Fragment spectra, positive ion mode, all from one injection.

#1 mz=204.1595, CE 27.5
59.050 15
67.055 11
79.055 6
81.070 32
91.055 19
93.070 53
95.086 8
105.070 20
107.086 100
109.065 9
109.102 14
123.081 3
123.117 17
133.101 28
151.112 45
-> Ion C10H22NO3+, likely [M+NH4]+ of C10H18O3; structure open. Class: Prenol lipids.
Annotated peaks: 151.112 C10H15O+; 133.101 C10H13+; 123.117 C9H15+; 109.102 C8H13+; 109.065 C7H9O+; 107.086 C8H11+; 105.070 C8H9+; 95.086 C7H11+; 93.070 C7H9+; 91.055 C7H7+; 81.070 C6H9+; 79.055 C6H7+; 67.055 C5H7+; 59.050 C3H7O+

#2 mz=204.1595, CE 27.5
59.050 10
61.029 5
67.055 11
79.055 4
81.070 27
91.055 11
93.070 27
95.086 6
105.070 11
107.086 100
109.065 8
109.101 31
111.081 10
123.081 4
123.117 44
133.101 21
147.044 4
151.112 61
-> Ion C10H22NO3+, likely [M+NH4]+ of C10H18O3; structure open. Class: Prenol lipids.
Annotated peaks: 151.112 C10H15O+; 133.101 C10H13+; 123.117 C9H15+; 111.081 C7H11O+; 109.101 C8H13+; 109.065 C7H9O+; 107.086 C8H11+; 105.070 C8H9+; 95.086 C7H11+; 93.070 C7H9+; 91.055 C7H7+; 81.070 C6H9+; 79.055 C6H7+; 67.055 C5H7+; 61.029 C2H5O2+; 59.050 C3H7O+

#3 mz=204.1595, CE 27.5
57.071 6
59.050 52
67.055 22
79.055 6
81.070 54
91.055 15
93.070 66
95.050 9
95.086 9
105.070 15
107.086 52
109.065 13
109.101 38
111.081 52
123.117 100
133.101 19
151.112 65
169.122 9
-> Ion C10H22NO3+, likely [M+NH4]+ of C10H18O3; structure open.
Annotated peaks: 169.122 C10H17O2+; 151.112 C10H15O+; 133.101 C10H13+; 123.117 C9H15+; 111.081 C7H11O+; 109.101 C8H13+; 109.065 C7H9O+; 107.086 C8H11+; 105.070 C8H9+; 95.086 C7H11+; 95.050 C6H7O+; 93.070 C7H9+; 91.055 C7H7+; 81.070 C6H9+; 79.055 C6H7+; 67.055 C5H7+; 59.050 C3H7O+; 57.071 C4H9+

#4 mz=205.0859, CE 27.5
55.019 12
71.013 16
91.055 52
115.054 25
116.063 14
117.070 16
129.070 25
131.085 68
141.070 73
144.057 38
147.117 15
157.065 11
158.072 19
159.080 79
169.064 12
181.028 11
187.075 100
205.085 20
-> Ion C12H13O3+, likely [M+H]+ of C12H12O3; structure open.
Chance of each structure for C12H12O3 [M+H]+: 3-butylidene-7-hydroxyphthalide, CCCC=C1OC(=O)c2c(O)cccc21, p=0.07; 3-butylidene-4-hydroxy-2-benzofuran-1-one, CCCC=C1OC(=O)c2cccc(O)c21, p=0.05; not listed, p=0.88
Annotated peaks: 205.085 precursor; 187.075 C12H11O2+; 169.064 C12H9O+; 159.080 C11H11O+; 158.072 C11H10O+•; 157.065 C11H9O+; 144.057 C10H8O+•; 141.070 C11H9+; 131.085 C10H11+; 129.070 C10H9+; 117.070 C9H9+; 116.063 C9H8+•; 115.054 C9H7+; 91.055 C7H7+; 71.013 C3H3O2+; 55.019 C3H3O+

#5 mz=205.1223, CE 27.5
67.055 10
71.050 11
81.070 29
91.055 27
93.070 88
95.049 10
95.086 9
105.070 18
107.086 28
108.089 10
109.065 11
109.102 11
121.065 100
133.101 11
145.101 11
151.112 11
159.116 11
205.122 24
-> Composition C13H17O2+; not identified further.
Annotated peaks: 205.122 precursor; 159.116 C12H15+; 151.112 C10H15O+; 145.101 C11H13+; 133.101 C10H13+; 121.065 C8H9O+; 109.102 C8H13+; 109.065 C7H9O+; 107.086 C8H11+; 105.070 C8H9+; 95.086 C7H11+; 95.049 C6H7O+; 93.070 C7H9+; 91.055 C7H7+; 81.070 C6H9+; 71.050 C4H7O+; 67.055 C5H7+

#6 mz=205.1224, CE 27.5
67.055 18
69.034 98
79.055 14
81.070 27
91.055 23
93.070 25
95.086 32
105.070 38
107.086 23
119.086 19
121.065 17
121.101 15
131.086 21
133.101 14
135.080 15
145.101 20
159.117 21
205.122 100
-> Composition C13H17O2+; not identified further.
Annotated peaks: 205.122 precursor; 159.117 C12H15+; 145.101 C11H13+; 135.080 C9H11O+; 133.101 C10H13+; 131.086 C10H11+; 121.101 C9H13+; 121.065 C8H9O+; 119.086 C9H11+; 107.086 C8H11+; 105.070 C8H9+; 95.086 C7H11+; 93.070 C7H9+; 91.055 C7H7+; 81.070 C6H9+; 79.055 C6H7+; 69.034 C4H5O+; 67.055 C5H7+

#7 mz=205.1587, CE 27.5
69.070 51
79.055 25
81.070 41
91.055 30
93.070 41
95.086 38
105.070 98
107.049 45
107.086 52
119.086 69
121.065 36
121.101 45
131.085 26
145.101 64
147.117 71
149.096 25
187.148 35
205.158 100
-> Composition C14H21O+; not identified further.
Annotated peaks: 205.158 precursor; 187.148 C14H19+; 149.096 C10H13O+; 147.117 C11H15+; 145.101 C11H13+; 131.085 C10H11+; 121.101 C9H13+; 121.065 C8H9O+; 119.086 C9H11+; 107.086 C8H11+; 107.049 C7H7O+; 105.070 C8H9+; 95.086 C7H11+; 93.070 C7H9+; 91.055 C7H7+; 81.070 C6H9+; 79.055 C6H7+; 69.070 C5H9+

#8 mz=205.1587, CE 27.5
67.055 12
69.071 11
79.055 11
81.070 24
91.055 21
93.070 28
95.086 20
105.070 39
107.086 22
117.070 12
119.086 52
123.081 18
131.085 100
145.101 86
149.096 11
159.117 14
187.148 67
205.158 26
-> Composition C14H21O+; not identified further.
Annotated peaks: 205.158 precursor; 187.148 C14H19+; 159.117 C12H15+; 149.096 C10H13O+; 145.101 C11H13+; 131.085 C10H11+; 123.081 C8H11O+; 119.086 C9H11+; 117.070 C9H9+; 107.086 C8H11+; 105.070 C8H9+; 95.086 C7H11+; 93.070 C7H9+; 91.055 C7H7+; 81.070 C6H9+; 79.055 C6H7+; 69.071 C5H9+; 67.055 C5H7+

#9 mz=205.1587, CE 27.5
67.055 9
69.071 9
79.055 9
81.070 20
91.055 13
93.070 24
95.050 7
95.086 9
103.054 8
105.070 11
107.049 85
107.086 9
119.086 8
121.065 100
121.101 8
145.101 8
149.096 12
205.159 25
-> Composition C14H21O+; not identified further.
Annotated peaks: 205.159 precursor; 149.096 C10H13O+; 145.101 C11H13+; 121.101 C9H13+; 121.065 C8H9O+; 119.086 C9H11+; 107.086 C8H11+; 107.049 C7H7O+; 105.070 C8H9+; 103.054 C8H7+; 95.086 C7H11+; 95.050 C6H7O+; 93.070 C7H9+; 91.055 C7H7+; 81.070 C6H9+; 79.055 C6H7+; 69.071 C5H9+; 67.055 C5H7+

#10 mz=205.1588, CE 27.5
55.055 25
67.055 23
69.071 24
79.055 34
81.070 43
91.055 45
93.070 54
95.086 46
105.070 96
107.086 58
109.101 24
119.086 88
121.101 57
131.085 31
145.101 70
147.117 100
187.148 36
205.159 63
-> Composition C14H21O+; not identified further.
Annotated peaks: 205.159 precursor; 187.148 C14H19+; 147.117 C11H15+; 145.101 C11H13+; 131.085 C10H11+; 121.101 C9H13+; 119.086 C9H11+; 109.101 C8H13+; 107.086 C8H11+; 105.070 C8H9+; 95.086 C7H11+; 93.070 C7H9+; 91.055 C7H7+; 81.070 C6H9+; 79.055 C6H7+; 69.071 C5H9+; 67.055 C5H7+; 55.055 C4H7+

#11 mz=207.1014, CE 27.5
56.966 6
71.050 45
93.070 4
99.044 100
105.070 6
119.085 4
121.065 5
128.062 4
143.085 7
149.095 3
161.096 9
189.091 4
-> Composition C12H15O3+; not identified further.
Annotated peaks: 189.091 C12H13O2+; 161.096 C11H13O+; 143.085 C11H11+; 121.065 C8H9O+; 119.085 C9H11+; 105.070 C8H9+; 99.044 C5H7O2+; 71.050 C4H7O+

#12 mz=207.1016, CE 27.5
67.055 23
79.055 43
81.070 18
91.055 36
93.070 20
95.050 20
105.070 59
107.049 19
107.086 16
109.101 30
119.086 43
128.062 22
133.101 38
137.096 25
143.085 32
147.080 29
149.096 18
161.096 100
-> Composition C12H15O3+; not identified further.
Annotated peaks: 161.096 C11H13O+; 149.096 C10H13O+; 147.080 C10H11O+; 143.085 C11H11+; 137.096 C9H13O+; 133.101 C10H13+; 128.062 C10H8+•; 119.086 C9H11+; 109.101 C8H13+; 107.086 C8H11+; 107.049 C7H7O+; 105.070 C8H9+; 95.050 C6H7O+; 93.070 C7H9+; 91.055 C7H7+; 81.070 C6H9+; 79.055 C6H7+; 67.055 C5H7+

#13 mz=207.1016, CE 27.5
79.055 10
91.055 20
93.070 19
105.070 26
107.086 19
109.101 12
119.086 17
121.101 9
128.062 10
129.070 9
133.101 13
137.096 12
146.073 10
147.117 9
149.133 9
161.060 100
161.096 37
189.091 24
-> Composition C12H15O3+; not identified further.
Annotated peaks: 189.091 C12H13O2+; 161.096 C11H13O+; 161.060 C10H9O2+; 137.096 C9H13O+; 133.101 C10H13+; 129.070 C10H9+; 121.101 C9H13+; 119.086 C9H11+; 109.101 C8H13+; 107.086 C8H11+; 105.070 C8H9+; 93.070 C7H9+; 91.055 C7H7+; 79.055 C6H7+

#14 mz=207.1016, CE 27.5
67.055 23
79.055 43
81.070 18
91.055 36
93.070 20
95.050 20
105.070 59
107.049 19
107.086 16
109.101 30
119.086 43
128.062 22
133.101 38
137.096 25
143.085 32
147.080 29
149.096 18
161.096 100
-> Composition C12H15O3+; not identified further.
Annotated peaks: 161.096 C11H13O+; 149.096 C10H13O+; 147.080 C10H11O+; 143.085 C11H11+; 137.096 C9H13O+; 133.101 C10H13+; 128.062 C10H8+•; 119.086 C9H11+; 109.101 C8H13+; 107.086 C8H11+; 107.049 C7H7O+; 105.070 C8H9+; 95.050 C6H7O+; 93.070 C7H9+; 91.055 C7H7+; 81.070 C6H9+; 79.055 C6H7+; 67.055 C5H7+

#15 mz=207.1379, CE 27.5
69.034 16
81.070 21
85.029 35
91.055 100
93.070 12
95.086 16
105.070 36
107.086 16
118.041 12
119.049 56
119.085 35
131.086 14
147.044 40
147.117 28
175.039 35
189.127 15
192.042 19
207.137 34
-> Composition C13H19O2+; not identified further.
Annotated peaks: 207.137 precursor; 189.127 C13H17O+; 147.117 C11H15+; 131.086 C10H11+; 119.085 C9H11+; 119.049 C8H7O+; 118.041 C8H6O+•; 107.086 C8H11+; 105.070 C8H9+; 95.086 C7H11+; 93.070 C7H9+; 91.055 C7H7+; 85.029 C4H5O2+; 81.070 C6H9+; 69.034 C4H5O+

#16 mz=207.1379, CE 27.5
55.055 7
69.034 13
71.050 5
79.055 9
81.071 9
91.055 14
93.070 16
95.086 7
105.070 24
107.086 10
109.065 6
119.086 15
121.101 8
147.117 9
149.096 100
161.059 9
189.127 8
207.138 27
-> Composition C13H19O2+; not identified further.
Annotated peaks: 207.138 precursor; 189.127 C13H17O+; 149.096 C10H13O+; 147.117 C11H15+; 121.101 C9H13+; 119.086 C9H11+; 109.065 C7H9O+; 107.086 C8H11+; 105.070 C8H9+; 95.086 C7H11+; 93.070 C7H9+; 91.055 C7H7+; 81.071 C6H9+; 79.055 C6H7+; 71.050 C4H7O+; 69.034 C4H5O+; 55.055 C4H7+

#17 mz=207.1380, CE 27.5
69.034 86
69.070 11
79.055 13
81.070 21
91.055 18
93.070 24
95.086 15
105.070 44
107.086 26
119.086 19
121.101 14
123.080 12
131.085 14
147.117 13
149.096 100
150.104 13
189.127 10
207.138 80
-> Composition C13H19O2+; not identified further.
Annotated peaks: 207.138 precursor; 189.127 C13H17O+; 150.104 C10H14O+•; 149.096 C10H13O+; 147.117 C11H15+; 131.085 C10H11+; 123.080 C8H11O+; 121.101 C9H13+; 119.086 C9H11+; 107.086 C8H11+; 105.070 C8H9+; 95.086 C7H11+; 93.070 C7H9+; 91.055 C7H7+; 81.070 C6H9+; 79.055 C6H7+; 69.070 C5H9+; 69.034 C4H5O+

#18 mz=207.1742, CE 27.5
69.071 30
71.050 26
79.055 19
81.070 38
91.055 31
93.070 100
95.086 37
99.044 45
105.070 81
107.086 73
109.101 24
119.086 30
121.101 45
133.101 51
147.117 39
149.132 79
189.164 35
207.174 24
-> Composition C14H23O+; not identified further.
Chance of each structure for C14H22O [M+H]+: alpha-Irone, CC(=O)C=CC1C(C)=CCC(C)C1(C)C, p=0.10; not listed, p=0.90
Annotated peaks: 207.174 precursor; 189.164 C14H21+; 149.132 C11H17+; 147.117 C11H15+; 133.101 C10H13+; 121.101 C9H13+; 119.086 C9H11+; 109.101 C8H13+; 107.086 C8H11+; 105.070 C8H9+; 95.086 C7H11+; 93.070 C7H9+; 91.055 C7H7+; 81.070 C6H9+; 79.055 C6H7+; 71.050 C4H7O+; 69.071 C5H9+

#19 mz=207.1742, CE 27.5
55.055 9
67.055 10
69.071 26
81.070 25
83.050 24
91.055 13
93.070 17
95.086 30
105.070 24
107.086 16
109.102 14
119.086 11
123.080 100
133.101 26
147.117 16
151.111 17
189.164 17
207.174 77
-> Composition C14H23O+; not identified further.
Annotated peaks: 207.174 precursor; 189.164 C14H21+; 151.111 C10H15O+; 147.117 C11H15+; 133.101 C10H13+; 123.080 C8H11O+; 119.086 C9H11+; 109.102 C8H13+; 107.086 C8H11+; 105.070 C8H9+; 95.086 C7H11+; 93.070 C7H9+; 91.055 C7H7+; 83.050 C5H7O+; 81.070 C6H9+; 69.071 C5H9+; 67.055 C5H7+; 55.055 C4H7+

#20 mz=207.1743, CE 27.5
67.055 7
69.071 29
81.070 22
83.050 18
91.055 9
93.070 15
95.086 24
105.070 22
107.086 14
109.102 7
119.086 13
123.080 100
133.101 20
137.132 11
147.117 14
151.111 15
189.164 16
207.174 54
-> Composition C14H23O+; not identified further.
Annotated peaks: 207.174 precursor; 189.164 C14H21+; 151.111 C10H15O+; 147.117 C11H15+; 137.132 C10H17+; 133.101 C10H13+; 123.080 C8H11O+; 119.086 C9H11+; 109.102 C8H13+; 107.086 C8H11+; 105.070 C8H9+; 95.086 C7H11+; 93.070 C7H9+; 91.055 C7H7+; 83.050 C5H7O+; 81.070 C6H9+; 69.071 C5H9+; 67.055 C5H7+

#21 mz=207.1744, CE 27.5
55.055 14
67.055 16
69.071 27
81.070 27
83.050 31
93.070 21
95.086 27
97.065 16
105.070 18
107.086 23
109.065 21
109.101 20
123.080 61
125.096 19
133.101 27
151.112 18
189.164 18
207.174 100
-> Composition C14H23O+; not identified further.
Annotated peaks: 207.174 precursor; 189.164 C14H21+; 151.112 C10H15O+; 133.101 C10H13+; 125.096 C8H13O+; 123.080 C8H11O+; 109.101 C8H13+; 109.065 C7H9O+; 107.086 C8H11+; 105.070 C8H9+; 97.065 C6H9O+; 95.086 C7H11+; 93.070 C7H9+; 83.050 C5H7O+; 81.070 C6H9+; 69.071 C5H9+; 67.055 C5H7+; 55.055 C4H7+

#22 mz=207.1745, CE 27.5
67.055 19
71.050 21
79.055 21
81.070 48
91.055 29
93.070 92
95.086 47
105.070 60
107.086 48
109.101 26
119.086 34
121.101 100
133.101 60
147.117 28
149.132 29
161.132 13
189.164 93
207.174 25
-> Composition C14H23O+; not identified further.
Annotated peaks: 207.174 precursor; 189.164 C14H21+; 161.132 C12H17+; 149.132 C11H17+; 147.117 C11H15+; 133.101 C10H13+; 121.101 C9H13+; 119.086 C9H11+; 109.101 C8H13+; 107.086 C8H11+; 105.070 C8H9+; 95.086 C7H11+; 93.070 C7H9+; 91.055 C7H7+; 81.070 C6H9+; 79.055 C6H7+; 71.050 C4H7O+; 67.055 C5H7+

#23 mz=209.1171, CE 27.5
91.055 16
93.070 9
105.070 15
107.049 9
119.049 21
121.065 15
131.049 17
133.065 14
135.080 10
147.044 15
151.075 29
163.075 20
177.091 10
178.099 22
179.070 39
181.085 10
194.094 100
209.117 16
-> Composition C12H17O3+; not identified further.
Chance of each structure: alpha-Asarone, CC=Cc1cc(OC)c(OC)cc1OC as [M+H]+, p=0.10; Isoelemicin, CC=Cc1cc(OC)c(OC)c(OC)c1 as [M+H]+, p=0.10; 1-(3,4,5-trimethoxyphenyl)propan-2-ol, COc1cc(CC(C)O)cc(OC)c1OC as [M+H-H2O]+ (in silico), p=0.03; not listed, p=0.77
Annotated peaks: 209.117 precursor; 194.094 C11H14O3+•; 181.085 C10H13O3+; 179.070 C10H11O3+; 178.099 C11H14O2+•; 177.091 C11H13O2+; 163.075 C10H11O2+; 151.075 C9H11O2+; 147.044 C9H7O2+; 135.080 C9H11O+; 133.065 C9H9O+; 131.049 C9H7O+; 121.065 C8H9O+; 119.049 C8H7O+; 107.049 C7H7O+; 105.070 C8H9+; 93.070 C7H9+; 91.055 C7H7+

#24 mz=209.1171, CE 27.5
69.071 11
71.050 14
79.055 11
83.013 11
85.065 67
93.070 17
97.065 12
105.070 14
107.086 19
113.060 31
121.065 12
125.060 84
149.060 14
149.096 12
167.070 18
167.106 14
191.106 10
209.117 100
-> Composition C12H17O3+; not identified further.
Annotated peaks: 209.117 precursor; 191.106 C12H15O2+; 167.106 C10H15O2+; 167.070 C9H11O3+; 149.096 C10H13O+; 149.060 C9H9O2+; 125.060 C7H9O2+; 121.065 C8H9O+; 113.060 C6H9O2+; 107.086 C8H11+; 105.070 C8H9+; 97.065 C6H9O+; 93.070 C7H9+; 85.065 C5H9O+; 83.013 C4H3O2+; 79.055 C6H7+; 71.050 C4H7O+; 69.071 C5H9+

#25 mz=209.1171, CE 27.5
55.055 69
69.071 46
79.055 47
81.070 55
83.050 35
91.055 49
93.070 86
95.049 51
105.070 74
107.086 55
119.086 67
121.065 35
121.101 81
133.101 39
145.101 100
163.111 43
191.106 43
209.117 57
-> Composition C12H17O3+; not identified further.
Annotated peaks: 209.117 precursor; 191.106 C12H15O2+; 163.111 C11H15O+; 145.101 C11H13+; 133.101 C10H13+; 121.101 C9H13+; 121.065 C8H9O+; 119.086 C9H11+; 107.086 C8H11+; 105.070 C8H9+; 95.049 C6H7O+; 93.070 C7H9+; 91.055 C7H7+; 83.050 C5H7O+; 81.070 C6H9+; 79.055 C6H7+; 69.071 C5H9+; 55.055 C4H7+

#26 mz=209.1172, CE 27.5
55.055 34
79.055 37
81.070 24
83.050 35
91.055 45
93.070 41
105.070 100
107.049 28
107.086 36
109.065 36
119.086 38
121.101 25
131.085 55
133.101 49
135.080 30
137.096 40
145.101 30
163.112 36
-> Composition C12H17O3+; not identified further.
Annotated peaks: 163.112 C11H15O+; 145.101 C11H13+; 137.096 C9H13O+; 135.080 C9H11O+; 133.101 C10H13+; 131.085 C10H11+; 121.101 C9H13+; 119.086 C9H11+; 109.065 C7H9O+; 107.086 C8H11+; 107.049 C7H7O+; 105.070 C8H9+; 93.070 C7H9+; 91.055 C7H7+; 83.050 C5H7O+; 81.070 C6H9+; 79.055 C6H7+; 55.055 C4H7+

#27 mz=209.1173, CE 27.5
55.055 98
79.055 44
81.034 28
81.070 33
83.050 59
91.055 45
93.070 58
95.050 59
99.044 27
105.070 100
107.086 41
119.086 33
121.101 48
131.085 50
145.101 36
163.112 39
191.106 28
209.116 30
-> Composition C12H17O3+; not identified further.
Annotated peaks: 209.116 precursor; 191.106 C12H15O2+; 163.112 C11H15O+; 145.101 C11H13+; 131.085 C10H11+; 121.101 C9H13+; 119.086 C9H11+; 107.086 C8H11+; 105.070 C8H9+; 99.044 C5H7O2+; 95.050 C6H7O+; 93.070 C7H9+; 91.055 C7H7+; 83.050 C5H7O+; 81.070 C6H9+; 81.034 C5H5O+; 79.055 C6H7+; 55.055 C4H7+

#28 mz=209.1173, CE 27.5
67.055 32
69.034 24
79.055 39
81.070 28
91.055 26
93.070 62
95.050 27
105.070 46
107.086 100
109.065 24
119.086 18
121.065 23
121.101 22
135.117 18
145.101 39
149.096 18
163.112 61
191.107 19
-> Composition C12H17O3+; not identified further.
Annotated peaks: 191.107 C12H15O2+; 163.112 C11H15O+; 149.096 C10H13O+; 145.101 C11H13+; 135.117 C10H15+; 121.101 C9H13+; 121.065 C8H9O+; 119.086 C9H11+; 109.065 C7H9O+; 107.086 C8H11+; 105.070 C8H9+; 95.050 C6H7O+; 93.070 C7H9+; 91.055 C7H7+; 81.070 C6H9+; 79.055 C6H7+; 69.034 C4H5O+; 67.055 C5H7+

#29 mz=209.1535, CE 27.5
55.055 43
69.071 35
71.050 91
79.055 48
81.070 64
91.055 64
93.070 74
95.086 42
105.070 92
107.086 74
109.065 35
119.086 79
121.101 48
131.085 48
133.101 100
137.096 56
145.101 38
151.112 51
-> Composition C13H21O2+; not identified further.
Annotated peaks: 151.112 C10H15O+; 145.101 C11H13+; 137.096 C9H13O+; 133.101 C10H13+; 131.085 C10H11+; 121.101 C9H13+; 119.086 C9H11+; 109.065 C7H9O+; 107.086 C8H11+; 105.070 C8H9+; 95.086 C7H11+; 93.070 C7H9+; 91.055 C7H7+; 81.070 C6H9+; 79.055 C6H7+; 71.050 C4H7O+; 69.071 C5H9+; 55.055 C4H7+

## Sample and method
Organism listed for the study: Illicium henryi
Mass spectrometer: Q Exactive
Study: Reference metabolome of Illicium henryi, several tissues, redundant spectra removed
